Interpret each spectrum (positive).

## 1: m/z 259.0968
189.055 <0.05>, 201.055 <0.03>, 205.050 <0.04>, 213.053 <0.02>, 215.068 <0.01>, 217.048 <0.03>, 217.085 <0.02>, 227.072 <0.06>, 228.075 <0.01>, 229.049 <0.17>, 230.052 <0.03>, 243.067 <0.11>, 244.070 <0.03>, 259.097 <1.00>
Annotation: C15H15O4+; most likely C15H14O4 as [M+H]+. No structure assigned. Likely class: Coumarins and derivatives. RT = 14.7 min.
Annotated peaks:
- 189.055: C11H9O3+ loss of C4H6O
- 201.055: C12H9O3+ loss of C3H6O
- 205.050: C11H9O4+ loss of C4H6
- 213.053: C13H9O3+ loss of C2H6O
- 217.085: C13H13O3+ loss of C2H2O
- 229.049: C13H9O4+ loss of C2H6
- 243.067: C14H11O4+ loss of CH4
- 259.097: precursor
Candidates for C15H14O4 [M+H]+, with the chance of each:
- Xanthoxyletin, COc1c2c(cc3oc(=O)ccc13)OC(C)(C)C=C2, p=0.24
- 5-Methoxyseselin, COc1cc2c(c3oc(=O)ccc13)C=CC(C)(C)O2, p=0.07
- not listed, p=0.69

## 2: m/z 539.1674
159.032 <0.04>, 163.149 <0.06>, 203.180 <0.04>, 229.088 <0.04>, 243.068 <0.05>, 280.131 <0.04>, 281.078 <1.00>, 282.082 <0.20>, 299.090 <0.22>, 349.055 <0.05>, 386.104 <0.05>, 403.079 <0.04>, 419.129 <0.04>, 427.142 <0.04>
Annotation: Ion formula C30H28NaO8+; adduct and structure open. RT = 15.0 min.
Annotated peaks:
- 163.149: C12H19+
- 281.078: C15H14NaO4+
- 419.129: C28H19O4+

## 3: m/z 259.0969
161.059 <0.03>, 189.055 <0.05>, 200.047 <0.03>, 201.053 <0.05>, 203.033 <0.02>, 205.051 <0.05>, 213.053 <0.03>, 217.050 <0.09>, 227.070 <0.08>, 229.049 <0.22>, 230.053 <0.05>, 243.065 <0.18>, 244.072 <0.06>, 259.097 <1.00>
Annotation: C15H15O4+; most likely C15H14O4 as [M+H]+. No structure assigned. Likely class: Coumarins and derivatives. RT = 14.7 min.
Annotated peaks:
- 161.059: C10H9O2+ loss of C5H6O2
- 189.055: C11H9O3+ loss of C4H6O
- 200.047: C12H8O3+•
- 201.053: C12H9O3+ loss of C3H6O
- 203.033: C11H7O4+ loss of C4H8
- 205.051: C11H9O4+ loss of C4H6
- 213.053: C13H9O3+ loss of C2H6O
- 217.050: C12H9O4+ loss of C3H6
- 227.070: C14H11O3+ loss of CH4O
- 229.049: C13H9O4+ loss of C2H6
- 243.065: C14H11O4+ loss of CH4
- 244.072: C14H12O4+•
- 259.097: precursor
Candidates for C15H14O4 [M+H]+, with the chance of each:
- Xanthoxyletin, COc1c2c(cc3oc(=O)ccc13)OC(C)(C)C=C2, p=0.24
- 5-Methoxyseselin, COc1cc2c(c3oc(=O)ccc13)C=CC(C)(C)O2, p=0.07
- not listed, p=0.69

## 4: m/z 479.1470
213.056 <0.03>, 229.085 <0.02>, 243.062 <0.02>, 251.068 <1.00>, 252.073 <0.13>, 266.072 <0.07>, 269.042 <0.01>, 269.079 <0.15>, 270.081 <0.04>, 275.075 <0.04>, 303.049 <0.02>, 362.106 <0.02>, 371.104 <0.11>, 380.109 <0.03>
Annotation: Ion formula C28H24NaO6+; adduct and structure open. Likely class: Coumarins and derivatives. RT = 14.8 min.
Annotated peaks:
- 251.068: C14H12NaO3+
- 269.079: C14H14NaO4+

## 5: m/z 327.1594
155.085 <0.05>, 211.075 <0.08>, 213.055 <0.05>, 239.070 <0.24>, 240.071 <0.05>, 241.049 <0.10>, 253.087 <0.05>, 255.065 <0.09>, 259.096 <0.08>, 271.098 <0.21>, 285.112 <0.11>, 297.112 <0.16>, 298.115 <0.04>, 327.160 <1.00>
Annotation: C20H23O4+; most likely C20H22O4 as [M+H]+. No structure assigned. RT = 14.8 min.
Annotated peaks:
- 155.085: C12H11+
- 211.075: C14H11O2+
- 213.055: C13H9O3+
- 239.070: C15H11O3+ loss of C5H12O
- 241.049: C14H9O4+ loss of C6H14
- 253.087: C16H13O3+ loss of C4H10O
- 255.065: C15H11O4+ loss of C5H12
- 259.096: C15H15O4+ loss of C5H8
- 271.098: C16H15O4+ loss of C4H8
- 285.112: C17H17O4+ loss of C3H6
- 297.112: C18H17O4+ loss of C2H6
- 327.160: precursor
Candidates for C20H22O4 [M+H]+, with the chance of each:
- Dentatin, C=CC(C)(C)c1c2c(c(OC)c3ccc(=O)oc13)C=CC(C)(C)O2, p=0.29
- C=CC(C)(C)c1c(OC)c2c(c3ccc(=O)oc13)OC(C)(C)C=C2, p=0.17
- not listed, p=0.54

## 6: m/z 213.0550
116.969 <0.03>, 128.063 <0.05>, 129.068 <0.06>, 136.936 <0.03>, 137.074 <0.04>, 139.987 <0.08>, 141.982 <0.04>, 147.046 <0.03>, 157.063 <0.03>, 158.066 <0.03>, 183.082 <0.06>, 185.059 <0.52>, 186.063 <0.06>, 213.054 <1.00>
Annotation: Ion formula C13H9O3+; adduct and structure open. Possibly formed in the source. RT = 14.6 min.
Annotated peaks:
- 185.059: C12H9O2+ loss of CO
- 213.054: precursor

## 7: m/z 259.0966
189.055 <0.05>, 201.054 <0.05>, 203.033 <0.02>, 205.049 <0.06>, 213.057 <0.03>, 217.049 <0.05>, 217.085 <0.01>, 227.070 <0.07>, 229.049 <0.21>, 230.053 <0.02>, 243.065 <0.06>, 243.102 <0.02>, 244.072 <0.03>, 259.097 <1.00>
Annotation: C15H15O4+; most likely C15H14O4 as [M+H]+. No structure assigned. Likely class: Coumarins and derivatives. RT = 14.9 min.
Annotated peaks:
- 189.055: C11H9O3+ loss of C4H6O
- 201.054: C12H9O3+ loss of C3H6O
- 203.033: C11H7O4+ loss of C4H8
- 205.049: C11H9O4+ loss of C4H6
- 217.049: C12H9O4+ loss of C3H6
- 217.085: C13H13O3+ loss of C2H2O
- 227.070: C14H11O3+ loss of CH4O
- 229.049: C13H9O4+ loss of C2H6
- 243.065: C14H11O4+ loss of CH4
- 244.072: C14H12O4+•
- 259.097: precursor
Candidates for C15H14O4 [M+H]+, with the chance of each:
- Xanthoxyletin, COc1c2c(cc3oc(=O)ccc13)OC(C)(C)C=C2, p=0.24
- 5-Methoxyseselin, COc1cc2c(c3oc(=O)ccc13)C=CC(C)(C)O2, p=0.07
- not listed, p=0.69

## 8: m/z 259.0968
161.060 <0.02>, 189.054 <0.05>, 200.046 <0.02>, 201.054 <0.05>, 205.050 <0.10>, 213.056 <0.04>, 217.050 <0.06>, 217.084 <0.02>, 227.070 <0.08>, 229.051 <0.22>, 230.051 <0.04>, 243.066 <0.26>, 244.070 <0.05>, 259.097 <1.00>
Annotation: C15H15O4+; most likely C15H14O4 as [M+H]+. No structure assigned. RT = 14.6 min.
Annotated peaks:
- 161.060: C10H9O2+ loss of C5H6O2
- 189.054: C11H9O3+ loss of C4H6O
- 201.054: C12H9O3+ loss of C3H6O
- 205.050: C11H9O4+ loss of C4H6
- 213.056: C13H9O3+ loss of C2H6O
- 217.050: C12H9O4+ loss of C3H6
- 227.070: C14H11O3+ loss of CH4O
- 229.051: C13H9O4+ loss of C2H6
- 243.066: C14H11O4+ loss of CH4
- 259.097: precursor
Candidates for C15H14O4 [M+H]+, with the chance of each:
- Xanthoxyletin, COc1c2c(cc3oc(=O)ccc13)OC(C)(C)C=C2, p=0.24
- 5-Methoxyseselin, COc1cc2c(c3oc(=O)ccc13)C=CC(C)(C)O2, p=0.07
- not listed, p=0.69

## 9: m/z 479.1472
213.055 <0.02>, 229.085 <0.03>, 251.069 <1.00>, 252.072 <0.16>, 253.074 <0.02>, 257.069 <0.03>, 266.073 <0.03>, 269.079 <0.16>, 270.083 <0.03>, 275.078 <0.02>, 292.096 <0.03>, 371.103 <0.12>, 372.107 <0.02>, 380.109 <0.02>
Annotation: Ion formula C28H24NaO6+; adduct and structure open. RT = 14.8 min.
Annotated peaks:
- 269.079: C14H14NaO4+
- 371.103: C25H16NaO2+

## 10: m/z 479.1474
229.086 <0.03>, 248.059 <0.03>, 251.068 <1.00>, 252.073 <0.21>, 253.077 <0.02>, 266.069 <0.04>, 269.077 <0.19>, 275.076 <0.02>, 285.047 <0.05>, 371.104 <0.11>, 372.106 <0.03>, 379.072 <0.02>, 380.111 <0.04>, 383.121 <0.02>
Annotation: Ion formula C28H24NaO6+; adduct and structure open. RT = 14.8 min.
Annotated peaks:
- 251.068: C14H12NaO3+
- 269.077: C14H14NaO4+
- 371.104: C25H16NaO2+

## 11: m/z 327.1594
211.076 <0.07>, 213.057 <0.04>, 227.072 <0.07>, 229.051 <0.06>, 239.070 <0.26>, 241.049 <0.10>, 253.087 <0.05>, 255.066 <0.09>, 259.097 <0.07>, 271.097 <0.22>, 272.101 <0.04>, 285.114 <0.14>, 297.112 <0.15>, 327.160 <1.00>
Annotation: C20H23O4+; most likely C20H22O4 as [M+H]+. No structure assigned. RT = 14.8 min.
Annotated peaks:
- 211.076: C14H11O2+
- 229.051: C13H9O4+ loss of C7H14
- 239.070: C15H11O3+ loss of C5H12O
- 241.049: C14H9O4+ loss of C6H14
- 253.087: C16H13O3+ loss of C4H10O
- 255.066: C15H11O4+ loss of C5H12
- 259.097: C15H15O4+ loss of C5H8
- 271.097: C16H15O4+ loss of C4H8
- 285.114: C17H17O4+ loss of C3H6
- 297.112: C18H17O4+ loss of C2H6
- 327.160: precursor
Candidates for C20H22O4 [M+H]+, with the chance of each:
- Dentatin, C=CC(C)(C)c1c2c(c(OC)c3ccc(=O)oc13)C=CC(C)(C)O2, p=0.29
- C=CC(C)(C)c1c(OC)c2c(c3ccc(=O)oc13)OC(C)(C)C=C2, p=0.17
- not listed, p=0.54

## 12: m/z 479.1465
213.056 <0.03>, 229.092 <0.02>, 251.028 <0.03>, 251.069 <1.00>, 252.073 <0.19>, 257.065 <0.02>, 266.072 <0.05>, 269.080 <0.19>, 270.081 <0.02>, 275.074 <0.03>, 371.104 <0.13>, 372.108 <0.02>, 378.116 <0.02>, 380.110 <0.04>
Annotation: Ion formula C28H24NaO6+; adduct and structure open. Likely class: Coumarins and derivatives. RT = 14.8 min

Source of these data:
Sample origin: Citrus sinensis
Instrument: maXis 4G
Preparation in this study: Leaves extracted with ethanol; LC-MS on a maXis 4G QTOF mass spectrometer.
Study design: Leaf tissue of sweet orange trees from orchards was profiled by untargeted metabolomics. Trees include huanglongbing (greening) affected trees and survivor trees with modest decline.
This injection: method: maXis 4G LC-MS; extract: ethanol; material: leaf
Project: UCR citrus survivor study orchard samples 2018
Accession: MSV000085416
